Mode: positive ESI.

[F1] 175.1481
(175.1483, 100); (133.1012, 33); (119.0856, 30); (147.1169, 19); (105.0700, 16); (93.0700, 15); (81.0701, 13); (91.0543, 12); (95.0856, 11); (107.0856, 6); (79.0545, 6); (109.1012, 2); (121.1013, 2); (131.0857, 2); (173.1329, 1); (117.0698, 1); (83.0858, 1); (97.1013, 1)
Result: The ion is C13H19+. RT = 9.2 min.
Peaks:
m/z 175.1483 precursor
m/z 147.1169 C11H15+ (loss of C2H4)
m/z 131.0857 C10H11+ (loss of C3H8)
m/z 121.1013 C9H13+ (loss of C4H6)
m/z 119.0856 C9H11+ (loss of C4H8)
m/z 109.1012 C8H13+ (loss of C5H6)
m/z 107.0856 C8H11+ (loss of C5H8)
m/z 105.0700 C8H9+ (loss of C5H10)
m/z 95.0856 C7H11+ (loss of C6H8)
m/z 93.0700 C7H9+ (loss of C6H10)
m/z 91.0543 C7H7+ (loss of C6H12)
m/z 81.0701 C6H9+ (loss of C7H10)
m/z 79.0545 C6H7+ (loss of C7H12)

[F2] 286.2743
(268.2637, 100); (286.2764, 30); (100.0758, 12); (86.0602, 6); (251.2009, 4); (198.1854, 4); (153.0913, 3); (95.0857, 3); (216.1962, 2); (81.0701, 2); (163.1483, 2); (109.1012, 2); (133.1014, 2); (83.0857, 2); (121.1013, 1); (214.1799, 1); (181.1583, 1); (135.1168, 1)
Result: The ion is C17H36NO2+. RT = 9.0 min.
Peaks:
m/z 286.2764 precursor
m/z 268.2637 C17H34NO+ (loss of H2O)
m/z 100.0758 C5H10NO+
m/z 86.0602 C4H8NO+

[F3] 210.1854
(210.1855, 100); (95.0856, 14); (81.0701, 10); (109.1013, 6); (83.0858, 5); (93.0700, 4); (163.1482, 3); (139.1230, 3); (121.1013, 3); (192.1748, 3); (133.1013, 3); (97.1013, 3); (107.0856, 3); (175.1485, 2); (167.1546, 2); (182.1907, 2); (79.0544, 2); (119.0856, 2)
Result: The ion is C13H24NO+. RT = 9.0 min.
Peaks:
m/z 210.1855 precursor
m/z 192.1748 C13H22N+ (loss of H2O)
m/z 182.1907 C12H24N+ (loss of CO)
m/z 175.1485 C13H19+ (loss of H2O + NH3)
m/z 163.1482 C12H19+ (loss of CH5NO)
m/z 121.1013 C9H13+ (loss of C4H11NO)
m/z 109.1013 C8H13+
m/z 107.0856 C8H11+
m/z 97.1013 C7H13+
m/z 95.0856 C7H11+
m/z 93.0700 C7H9+
m/z 83.0858 C6H11+
m/z 81.0701 C6H9+
m/z 79.0544 C6H7+

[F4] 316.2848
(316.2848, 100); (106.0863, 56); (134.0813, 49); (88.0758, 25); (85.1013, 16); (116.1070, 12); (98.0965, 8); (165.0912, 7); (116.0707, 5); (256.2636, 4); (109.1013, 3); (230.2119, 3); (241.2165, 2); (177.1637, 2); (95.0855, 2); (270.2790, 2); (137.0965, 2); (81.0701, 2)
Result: The ion is C18H38NO3+. RT = 9.1 min.
Peaks:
m/z 316.2848 precursor
m/z 256.2636 C16H34NO+ (loss of C2H4O2)
m/z 241.2165 C15H29O2+ (loss of C3H9NO)
m/z 230.2119 C13H28NO2+ (loss of C5H10O)
m/z 134.0813 C5H12NO3+
m/z 116.1070 C6H14NO+
m/z 116.0707 C5H10NO2+
m/z 109.1013 C8H13+
m/z 106.0863 C4H12NO2+
m/z 98.0965 C6H12N+
m/z 88.0758 C4H10NO+
m/z 85.1013 C6H13+

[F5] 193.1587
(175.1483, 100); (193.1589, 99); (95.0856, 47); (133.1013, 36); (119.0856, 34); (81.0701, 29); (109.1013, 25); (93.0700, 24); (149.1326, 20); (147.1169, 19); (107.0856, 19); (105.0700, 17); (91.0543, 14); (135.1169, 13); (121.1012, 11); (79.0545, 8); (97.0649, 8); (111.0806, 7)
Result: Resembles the [M+H-H2O]+ spectrum of FA 14:1 (m/z 209.1900); the precursor differs by -CH4. 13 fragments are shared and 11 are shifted. That gives C13H21O+. The scaffold is a hypothesis. RT = 9.2 min.
Peaks:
m/z 193.1589 precursor
m/z 175.1483 C13H19+ (loss of H2O)
m/z 149.1326 C11H17+ (loss of C2H4O)
m/z 147.1169 C11H15+ (loss of C2H6O)
m/z 135.1169 C10H15+ (loss of C3H6O)
m/z 121.1012 C9H13+ (loss of C4H8O)
m/z 119.0856 C9H11+ (loss of C4H10O)
m/z 111.0806 C7H11O+ (loss of C6H10)
m/z 109.1013 C8H13+ (loss of C5H8O)
m/z 107.0856 C8H11+ (loss of C5H10O)
m/z 105.0700 C8H9+ (loss of C5H12O)
m/z 97.0649 C6H9O+ (loss of C7H12)
m/z 95.0856 C7H11+ (loss of C6H10O)
m/z 93.0700 C7H9+
m/z 91.0543 C7H7+
m/z 81.0701 C6H9+
m/z 79.0545 C6H7+

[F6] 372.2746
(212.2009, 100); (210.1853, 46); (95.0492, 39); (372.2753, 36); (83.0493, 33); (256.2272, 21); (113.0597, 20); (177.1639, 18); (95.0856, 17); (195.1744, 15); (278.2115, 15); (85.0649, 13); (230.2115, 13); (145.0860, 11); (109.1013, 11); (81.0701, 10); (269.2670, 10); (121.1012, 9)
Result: The ion is C20H38NO5+. RT = 9.5 min.
Peaks:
m/z 372.2753 precursor
m/z 278.2115 C17H28NO2+ (loss of C3H10O3)
m/z 256.2272 C15H30NO2+
m/z 230.2115 C13H28NO2+
m/z 212.2009 C13H26NO+
m/z 210.1853 C13H24NO+
m/z 195.1744 C13H23O+
m/z 177.1639 C13H21+
m/z 145.0860 C7H13O3+
m/z 121.1012 C9H13+
m/z 113.0597 C6H9O2+
m/z 109.1013 C8H13+
m/z 95.0856 C7H11+
m/z 95.0492 C6H7O+
m/z 85.0649 C5H9O+
m/z 83.0493 C5H7O+
m/z 81.0701 C6H9+

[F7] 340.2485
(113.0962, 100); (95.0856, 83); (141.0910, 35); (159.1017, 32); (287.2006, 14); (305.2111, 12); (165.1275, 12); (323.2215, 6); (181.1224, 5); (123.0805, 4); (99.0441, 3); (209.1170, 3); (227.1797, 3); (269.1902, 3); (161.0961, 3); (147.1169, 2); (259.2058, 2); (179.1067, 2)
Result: Likely formula C19H30O4 ([M+NH4]+, ion C19H34NO4+). RT = 9.5 min.
Peaks:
m/z 323.2215 C19H31O4+ (loss of NH3)
m/z 305.2111 C19H29O3+ (loss of H2O + NH3)
m/z 287.2006 C19H27O2+ (loss of 2 H2O + NH3)
m/z 181.1224 C11H17O2+
m/z 165.1275 C11H17O+
m/z 159.1017 C8H15O3+
m/z 141.0910 C8H13O2+
m/z 123.0805 C8H11O+
m/z 113.0962 C7H13O+
m/z 95.0856 C7H11+

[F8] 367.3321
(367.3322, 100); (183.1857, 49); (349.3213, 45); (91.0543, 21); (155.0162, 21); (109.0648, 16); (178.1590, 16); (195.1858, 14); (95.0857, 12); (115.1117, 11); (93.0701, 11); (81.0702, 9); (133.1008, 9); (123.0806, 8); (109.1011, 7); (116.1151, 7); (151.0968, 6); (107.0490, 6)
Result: Tentative composition C22H43N2O2+. RT = 9.3 min.
Peaks:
m/z 367.3322 precursor
m/z 349.3213 C22H41N2O+ (loss of H2O)
m/z 195.1858 C12H23N2+
m/z 183.1857 C11H23N2+
m/z 178.1590 C12H20N+
m/z 123.0806 C8H11O+
m/z 115.1117 C7H15O+
m/z 109.1011 C8H13+
m/z 109.0648 C7H9O+
m/z 107.0490 C7H7O+
m/z 95.0857 C7H11+
m/z 93.0701 C7H9+
m/z 91.0543 C7H7+
m/z 81.0702 C6H9+

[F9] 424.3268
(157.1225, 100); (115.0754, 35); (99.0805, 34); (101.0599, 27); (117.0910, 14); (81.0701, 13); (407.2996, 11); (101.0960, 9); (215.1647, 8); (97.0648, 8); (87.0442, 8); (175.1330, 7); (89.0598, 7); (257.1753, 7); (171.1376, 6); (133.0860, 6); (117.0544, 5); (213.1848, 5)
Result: Likely formula C21H42O7 ([M+NH4]+, ion C21H46NO7+). Class: Organooxygen compounds. RT = 9.1 min.
Possible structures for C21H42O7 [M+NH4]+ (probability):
C=CCOCC(C)OCC(C)OCC(C)OCC(C)OCC(C)OCC(C)O: 41%
other: 59%
Peaks:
m/z 407.2996 C21H43O7+ (loss of NH3)
m/z 215.1647 C12H23O3+
m/z 213.1848 C13H25O2+
m/z 175.1330 C9H19O3+
m/z 171.1376 C10H19O2+
m/z 157.1225 C9H17O2+
m/z 117.0910 C6H13O2+
m/z 117.0544 C5H9O3+
m/z 115.0754 C6H11O2+
m/z 101.0960 C6H13O+
m/z 101.0599 C5H9O2+
m/z 99.0805 C6H11O+
m/z 97.0648 C6H9O+
m/z 89.0598 C4H9O2+
m/z 87.0442 C4H7O2+
m/z 81.0701 C6H9+

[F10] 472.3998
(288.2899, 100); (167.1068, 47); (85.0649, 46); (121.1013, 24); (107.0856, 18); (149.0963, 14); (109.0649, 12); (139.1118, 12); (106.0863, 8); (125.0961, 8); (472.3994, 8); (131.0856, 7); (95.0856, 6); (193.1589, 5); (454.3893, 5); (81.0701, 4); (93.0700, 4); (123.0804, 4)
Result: Tentative composition C27H54NO5+. RT = 9.2 min.
Peaks:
m/z 472.3994 precursor
m/z 454.3893 C27H52NO4+ (loss of H2O)
m/z 288.2899 C17H38NO2+
m/z 193.1589 C13H21O+
m/z 167.1068 C10H15O2+
m/z 149.0963 C10H13O+
m/z 139.1118 C9H15O+
m/z 131.0856 C10H11+
m/z 125.0961 C8H13O+
m/z 121.1013 C9H13+
m/z 109.0649 C7H9O+
m/z 107.0856 C8H11+
m/z 106.0863 C4H12NO2+
m/z 95.0856 C7H11+
m/z 85.0649 C5H9O+
m/z 81.0701 C6H9+

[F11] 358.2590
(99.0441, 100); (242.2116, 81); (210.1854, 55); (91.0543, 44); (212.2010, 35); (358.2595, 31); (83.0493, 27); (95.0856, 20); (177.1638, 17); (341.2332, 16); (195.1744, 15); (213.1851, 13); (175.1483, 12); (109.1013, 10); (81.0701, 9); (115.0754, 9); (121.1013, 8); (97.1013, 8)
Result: Tentative composition C19H36NO5+. RT = 9.1 min.
Peaks:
m/z 358.2595 precursor
m/z 341.2332 C19H33O5+ (loss of NH3)
m/z 242.2116 C14H28NO2+
m/z 213.1851 C13H25O2+
m/z 212.2010 C13H26NO+
m/z 210.1854 C13H24NO+
m/z 195.1744 C13H23O+
m/z 177.1638 C13H21+
m/z 175.1483 C13H19+
m/z 121.1013 C9H13+
m/z 115.0754 C6H11O2+
m/z 109.1013 C8H13+
m/z 99.0441 C5H7O2+
m/z 97.1013 C7H13+
m/z 95.0856 C7H11+
m/z 91.0543 C7H7+
m/z 83.0493 C5H7O+
m/z 81.0701 C6H9+

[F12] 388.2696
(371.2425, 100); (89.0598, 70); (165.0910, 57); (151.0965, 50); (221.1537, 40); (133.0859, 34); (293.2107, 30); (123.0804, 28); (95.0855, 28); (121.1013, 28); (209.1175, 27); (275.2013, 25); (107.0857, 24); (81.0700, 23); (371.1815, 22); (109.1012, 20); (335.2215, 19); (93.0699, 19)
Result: Tentative composition C20H38NO6+. RT = 9.4 min.
Peaks:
m/z 371.2425 C20H35O6+ (loss of NH3)
m/z 335.2215 C20H31O4+ (loss of 2 H2O + NH3)
m/z 293.2107 C18H29O3+ (loss of C2H9NO3)
m/z 275.2013 C18H27O2+
m/z 209.1175 C12H17O3+
m/z 165.0910 C10H13O2+
m/z 151.0965 C6H15O4+
m/z 123.0804 C8H11O+
m/z 121.1013 C9H13+
m/z 109.1012 C8H13+
m/z 107.0857 C8H11+
m/z 95.0855 C7H11+
m/z 93.0699 C7H9+
m/z 89.0598 C4H9O2+
m/z 81.0700 C6H9+

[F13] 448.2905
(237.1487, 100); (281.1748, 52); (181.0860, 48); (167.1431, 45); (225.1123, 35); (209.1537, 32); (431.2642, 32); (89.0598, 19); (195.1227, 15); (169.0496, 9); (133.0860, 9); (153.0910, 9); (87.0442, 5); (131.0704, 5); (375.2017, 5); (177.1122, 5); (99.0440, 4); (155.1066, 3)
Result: Likely formula C22H38O8 ([M+NH4]+, ion C22H42NO8+). RT = 9.1 min.
Peaks:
m/z 431.2642 C22H39O8+ (loss of NH3)
m/z 375.2017 C18H31O8+ (loss of C4H11N)
m/z 237.1487 C14H21O3+
m/z 225.1123 C12H17O4+
m/z 209.1537 C13H21O2+
m/z 195.1227 C8H19O5+
m/z 181.0860 C10H13O3+
m/z 177.1122 C8H17O4+
m/z 169.0496 C8H9O4+
m/z 167.1431 C11H19O+
m/z 153.0910 C9H13O2+
m/z 131.0704 C6H11O3+
m/z 99.0440 C5H7O2+
m/z 89.0598 C4H9O2+
m/z 87.0442 C4H7O2+

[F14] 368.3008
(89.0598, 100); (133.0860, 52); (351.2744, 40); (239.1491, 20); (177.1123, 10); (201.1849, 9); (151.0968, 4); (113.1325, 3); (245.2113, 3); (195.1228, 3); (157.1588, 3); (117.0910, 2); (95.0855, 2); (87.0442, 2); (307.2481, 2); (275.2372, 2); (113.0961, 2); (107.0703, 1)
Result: Likely formula C18H38O6 ([M+NH4]+, ion C18H42NO6+). Class: Organooxygen compounds. RT = 9.5 min.
Possible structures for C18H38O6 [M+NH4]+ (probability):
3,6,9,12,15-Pentaoxatricosan-1-ol, CCCCCCCCOCCOCCOCCOCCOCCO: 29%
CCC(C)CCCCOCCOCCOCCOCCOCCO: 11%
other: 60%
Peaks:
m/z 351.2744 C18H39O6+ (loss of NH3)
m/z 239.1491 C10H23O6+
m/z 201.1849 C12H25O2+
m/z 177.1123 C8H17O4+
m/z 151.0968 C6H15O4+
m/z 89.0598 C4H9O2+

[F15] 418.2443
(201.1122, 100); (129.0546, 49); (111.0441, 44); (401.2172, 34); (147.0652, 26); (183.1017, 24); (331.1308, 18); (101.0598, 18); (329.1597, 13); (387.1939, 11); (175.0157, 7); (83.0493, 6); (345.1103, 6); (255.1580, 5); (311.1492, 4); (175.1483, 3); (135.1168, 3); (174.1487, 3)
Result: The ion is C20H36NO8+. RT = 9.4 min.
Peaks:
m/z 401.2172 C20H33O8+ (loss of NH3)
m/z 329.1597 C16H25O7+ (loss of C4H11NO)
m/z 201.1122 C10H17O4+
m/z 183.1017 C10H15O3+
m/z 147.0652 C6H11O4+
m/z 129.0546 C6H9O3+
m/z 111.0441 C6H7O2+
m/z 101.0598 C5H9O2+
m/z 83.0493 C5H7O+

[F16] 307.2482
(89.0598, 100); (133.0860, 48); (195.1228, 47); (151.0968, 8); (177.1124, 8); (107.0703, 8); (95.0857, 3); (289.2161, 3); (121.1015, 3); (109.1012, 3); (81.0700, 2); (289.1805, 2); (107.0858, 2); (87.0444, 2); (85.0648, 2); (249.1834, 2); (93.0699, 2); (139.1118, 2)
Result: Likely formula C16H34O5 ([M+H]+, ion C16H35O5+). Class: Organooxygen compounds. RT = 9.4 min.
Possible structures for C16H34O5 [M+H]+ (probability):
CCCCCCCCOCCOCCOCCOCCO: 28%
other: 72%
Peaks:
m/z 195.1228 C8H19O5+
m/z 177.1124 C8H17O4+
m/z 151.0968 C6H15O4+
m/z 107.0703 C4H11O3+
m/z 89.0598 C4H9O2+

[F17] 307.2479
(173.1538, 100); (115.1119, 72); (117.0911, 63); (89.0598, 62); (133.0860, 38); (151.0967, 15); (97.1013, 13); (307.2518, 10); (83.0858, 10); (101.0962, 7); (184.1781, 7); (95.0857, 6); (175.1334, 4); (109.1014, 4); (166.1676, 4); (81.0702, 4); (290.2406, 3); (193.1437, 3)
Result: Likely formula C16H34O5 ([M+H]+, ion C16H35O5+). Class: Organooxygen compounds. RT = 9.0 min.
Peaks:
m/z 307.2518 precursor
m/z 175.1334 C9H19O3+
m/z 173.1538 C10H21O2+
m/z 151.0967 C6H15O4+
m/z 117.0911 C6H13O2+
m/z 115.1119 C7H15O+
m/z 109.1014 C8H13+
m/z 101.0962 C6H13O+
m/z 97.1013 C7H13+
m/z 95.0857 C7H11+
m/z 89.0598 C4H9O2+
m/z 83.0858 C6H11+

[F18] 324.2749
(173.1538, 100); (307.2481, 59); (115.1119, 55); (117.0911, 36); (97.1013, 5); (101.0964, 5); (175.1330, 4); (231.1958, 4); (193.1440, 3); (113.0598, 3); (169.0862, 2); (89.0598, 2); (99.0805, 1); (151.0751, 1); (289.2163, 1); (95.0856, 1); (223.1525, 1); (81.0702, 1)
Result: Likely formula C16H34O5 ([M+NH4]+, ion C16H38NO5+). Class: Organooxygen compounds. RT = 9.0 min.
Possible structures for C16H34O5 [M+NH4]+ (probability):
CCCCOCC(C)OCC(C)OCC(C)OCC(C)O: 45%
3-[3-[3-(3-butoxypropoxy)propoxy]propoxy]propan-1-ol, CCCCOCCCOCCCOCCCOCCCO: 16%
2-[2-[2-(2-butoxypropoxy)propoxy]propoxy]propan-1-ol, CCCCOC(C)COC(C)COC(C)COC(C)CO: 4%
other: 35%
Peaks:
m/z 307.2481 C16H35O5+ (loss of NH3)
m/z 231.1958 C13H27O3+ (loss of C3H11NO2)
m/z 175.1330 C9H19O3+
m/z 173.1538 C10H21O2+
m/z 117.0911 C6H13O2+
m/z 115.1119 C7H15O+
m/z 101.0964 C6H13O+
m/z 97.1013 C7H13+

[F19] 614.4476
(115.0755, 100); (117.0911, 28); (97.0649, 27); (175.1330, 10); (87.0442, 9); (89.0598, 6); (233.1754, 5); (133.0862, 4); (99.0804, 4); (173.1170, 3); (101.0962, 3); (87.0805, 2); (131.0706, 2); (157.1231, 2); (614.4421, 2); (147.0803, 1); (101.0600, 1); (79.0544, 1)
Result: Likely formula C30H60O11 ([M+NH4]+, ion C30H64NO11+). Class: Organooxygen compounds. RT = 9.3 min.
Possible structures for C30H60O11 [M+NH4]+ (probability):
CC(O)COC(C)COC(C)COC(C)COC(C)COC(C)COC(C)COC(C)COC(C)COCC1CO1 (in silico): 14%
CC(CO)OCC(C)OCC(C)OCC(C)OCC(C)OCC(C)OCC(C)OCC(C)OCC(C)OCC1CO1 (in silico): 3%
other: 83%
Peaks:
m/z 614.4421 precursor
m/z 233.1754 C12H25O4+
m/z 175.1330 C9H19O3+
m/z 117.0911 C6H13O2+
m/z 115.0755 C6H11O2+
m/z 97.0649 C6H9O+
m/z 89.0598 C4H9O2+
m/z 87.0442 C4H7O2+

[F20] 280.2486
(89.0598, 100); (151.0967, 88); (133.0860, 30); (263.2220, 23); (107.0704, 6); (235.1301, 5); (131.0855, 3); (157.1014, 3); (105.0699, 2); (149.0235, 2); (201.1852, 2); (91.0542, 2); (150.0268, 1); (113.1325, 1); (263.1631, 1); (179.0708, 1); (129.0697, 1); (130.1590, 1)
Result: Likely formula C14H30O4 ([M+NH4]+, ion C14H34NO4+). Class: Organooxygen compounds. RT = 9.4 min.
Possible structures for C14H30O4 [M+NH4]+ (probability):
2-[2-(2-octoxyethoxy)ethoxy]ethanol, CCCCCCCCOCCOCCOCCO: 43%
other: 57%
Peaks:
m/z 263.2220 C14H31O4+ (loss of NH3)
m/z 151.0967 C6H15O4+
m/z 107.0704 C4H11O3+

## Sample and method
Source given for the study: Ocean Environmental Samples
Instrument: Q Exactive
Method: Q Exactive LC-MS
Dataset: 220420 PlumesBlooms EnvMetabOrbi
